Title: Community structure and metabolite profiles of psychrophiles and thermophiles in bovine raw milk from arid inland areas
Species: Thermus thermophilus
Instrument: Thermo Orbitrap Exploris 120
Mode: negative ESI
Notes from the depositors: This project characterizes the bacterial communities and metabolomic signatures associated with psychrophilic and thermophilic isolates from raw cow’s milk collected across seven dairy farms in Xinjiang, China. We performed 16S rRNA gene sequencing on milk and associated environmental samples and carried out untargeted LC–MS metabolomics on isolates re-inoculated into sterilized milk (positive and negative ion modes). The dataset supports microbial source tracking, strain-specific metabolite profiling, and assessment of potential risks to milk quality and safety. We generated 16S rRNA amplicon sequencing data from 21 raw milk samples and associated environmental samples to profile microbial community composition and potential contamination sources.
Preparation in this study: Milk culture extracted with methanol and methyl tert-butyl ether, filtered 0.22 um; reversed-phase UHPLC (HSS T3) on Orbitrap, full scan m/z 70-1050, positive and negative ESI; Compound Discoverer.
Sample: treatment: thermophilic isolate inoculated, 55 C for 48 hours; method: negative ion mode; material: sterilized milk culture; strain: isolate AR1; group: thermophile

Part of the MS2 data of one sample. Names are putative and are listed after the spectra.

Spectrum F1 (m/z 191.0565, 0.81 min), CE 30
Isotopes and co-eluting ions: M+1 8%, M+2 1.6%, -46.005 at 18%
57.0347:47[C3H5O-] 59.0141:32 71.0140:25 85.0296:150[C4H5O2-] 89.0246:122[C3H5O3-] 100.9337:30 101.0247:406[C4H5O3-] 103.0401:89[C4H7O3-] 111.0087:24 111.0457:79[C6H7O2-] 129.0197:867[C5H5O4-] 129.0559:364[C6H9O3-] 145.0511:78[C6H9O4-] 147.0303:160[C5H7O5-] 173.0459:999[C7H9O5-] 191.0566:664[C7H11O6- precursor]
Spectrum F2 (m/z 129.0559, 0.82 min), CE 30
57.0351:350[C3H5O-] 59.0141:722[C2H3O2-] 59.9606:340 101.9472:260 119.9537:282 129.0561:999[C6H9O3- precursor]
Spectrum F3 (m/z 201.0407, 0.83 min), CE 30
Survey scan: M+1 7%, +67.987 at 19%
59.0140:361[C2H3O2-] 61.9360:330 111.0095:740[C5H3O3-] 201.0414:999[C8H9O6- precursor]
Spectrum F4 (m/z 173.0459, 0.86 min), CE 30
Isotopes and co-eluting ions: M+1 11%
59.0140:225[C2H3O2-] 85.0298:273[C4H5O2-] 87.0041:230 111.0459:725[C6H7O2-] 129.0196:301[C5H5O4-] 129.0561:999[C6H9O3-] 154.9480:288 173.0466:689[C7H9O5- precursor]
Spectrum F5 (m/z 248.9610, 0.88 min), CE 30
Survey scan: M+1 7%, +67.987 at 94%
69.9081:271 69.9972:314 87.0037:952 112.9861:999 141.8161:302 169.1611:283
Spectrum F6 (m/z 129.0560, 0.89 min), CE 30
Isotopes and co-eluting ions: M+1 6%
44.9983:999[CHO2-] 57.0348:97[C3H5O-] 59.0141:205[C2H3O2-] 84.9911:136 85.0298:148[C4H5O2-] 85.0663:206[C5H9O-] 111.0450:82[C6H7O2-] 129.0562:835[C6H9O3- precursor]
Spectrum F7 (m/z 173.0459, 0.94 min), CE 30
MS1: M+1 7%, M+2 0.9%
57.0347:51[C3H5O-] 59.0140:163[C2H3O2-] 67.0556:45[C5H7-] 71.0141:23 83.0504:33 85.0298:279[C4H5O2-] 85.0662:199[C5H9O-] 87.0036:21 101.0247:155[C4H5O3-] 111.0456:659[C6H7O2-] 111.0819:46 129.0197:318[C5H5O4-] 129.0561:999[C6H9O3-] 145.0508:153[C6H9O4-] 154.9478:750 155.9477:29 173.0460:750[C7H9O5- precursor]
Spectrum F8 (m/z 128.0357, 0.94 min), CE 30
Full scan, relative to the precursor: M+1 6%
41.9988:210[CNO-] 44.9984:335[CHO2-] 128.0362:999[C5H6NO3- precursor]
Spectrum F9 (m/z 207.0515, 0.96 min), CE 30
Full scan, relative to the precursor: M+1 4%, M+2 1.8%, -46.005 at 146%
73.0302:609[C3H5O2-] 80.9347:419 144.9289:423 161.0466:999[C6H9O5-]
Spectrum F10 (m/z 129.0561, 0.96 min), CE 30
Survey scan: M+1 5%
44.9983:999[CHO2-] 57.0347:325[C3H5O-] 59.0140:756[C2H3O2-] 61.9887:120 83.0507:77[C5H7O-] 84.9911:196 85.0300:218[C4H5O2-] 85.0661:314[C5H9O-] 101.0244:79[C4H5O3-] 111.0457:135[C6H7O2-] 129.0561:898[C6H9O3- precursor]
Spectrum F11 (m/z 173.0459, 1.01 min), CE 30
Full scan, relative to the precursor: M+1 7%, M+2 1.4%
59.0138:200[C2H3O2-] 67.0558:59[C5H7-] 83.0507:72[C5H7O-] 85.0298:435[C4H5O2-] 85.0663:193[C5H9O-] 101.0249:190[C4H5O3-] 111.0455:863[C6H7O2-] 129.0193:354[C5H5O4-] 129.0560:999[C6H9O3-] 145.0504:109[C6H9O4-] 154.9479:951 155.9462:45 173.0459:847[C7H9O5- precursor]
Spectrum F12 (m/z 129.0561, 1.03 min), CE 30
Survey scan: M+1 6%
44.9982:241[CHO2-] 47.0404:255 59.0140:999[C2H3O2-] 85.0663:420[C5H9O-] 129.0567:447[C6H9O3- precursor]

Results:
F1 (191.0565): The ion is C7H11O6-.
F2 (129.0559): The ion is C6H9O3-.
F3 (201.0407): The ion is C8H9O6-.
Chance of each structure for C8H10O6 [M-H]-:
- [5-(2-hydroxyethyl)-2-oxo-1,3-dioxol-4-yl]methyl acetate, CC(=O)OCc1oc(=O)oc1CCO (0.07)
- 2-acetyloxycyclobutane-1,1-dicarboxylic acid, CC(=O)OC1CCC1(C(=O)O)C(=O)O (0.06)
- CC12OC3=C(O)C(O1)C(CO)OC3O2 (0.05)
- none of these (0.82)
F4 (173.0459): The ion is C7H9O5-.
F5 (248.9610): No annotation.
F6 (129.0560): The ion is C6H9O3-.
F7 (173.0459): Ion C7H9O5-, likely [M-H]- of C7H10O5; structure open.
Chance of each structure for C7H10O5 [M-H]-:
- 2-Oxoheptanedioic acid, O=C(O)CCCCC(=O)C(=O)O (0.30)
- C=C(C(=O)O)C(O)CCC(=O)O (in silico) (0.05)
- 2-(2-oxoethyl)pentanedioic acid, O=CCC(CCC(=O)O)C(=O)O (0.04)
- O=C(O)CCC1OC(=O)CC1O (in silico) (0.03)
- none of these (0.58)
F8 (128.0357): The ion is C5H6NO3-.
Chance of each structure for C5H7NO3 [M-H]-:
- dimethadione, CC1(C)OC(=O)N=C1O (0.15)
- Pyroglutamic acid, O=C1CCC(C(=O)O)N1 (0.15)
- 3-hydroxy-2,3-dihydro-1H-pyrrole-5-carboxylic acid, O=C(O)C1=CC(O)CN1 (0.05)
- 3-methyl-4-oxoazetidine-2-carboxylic acid, CC1C(=O)NC1C(=O)O (0.04)
- none of these (0.61)
F9 (207.0515): The ion is C7H11O7-.
F10 (129.0561): The ion is C6H9O3-.
F11 (173.0459): Ion C7H9O5-, likely [M-H]- of C7H10O5; structure open.
Chance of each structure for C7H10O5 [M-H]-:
- 2-Oxoheptanedioic acid, O=C(O)CCCCC(=O)C(=O)O (0.30)
- C=C(C(=O)O)C(O)CCC(=O)O (in silico) (0.05)
- 2-(2-oxoethyl)pentanedioic acid, O=CCC(CCC(=O)O)C(=O)O (0.04)
- O=C(O)CCC1OC(=O)CC1O (in silico) (0.03)
- none of these (0.58)
F12 (129.0561): The ion is C6H9O3-.
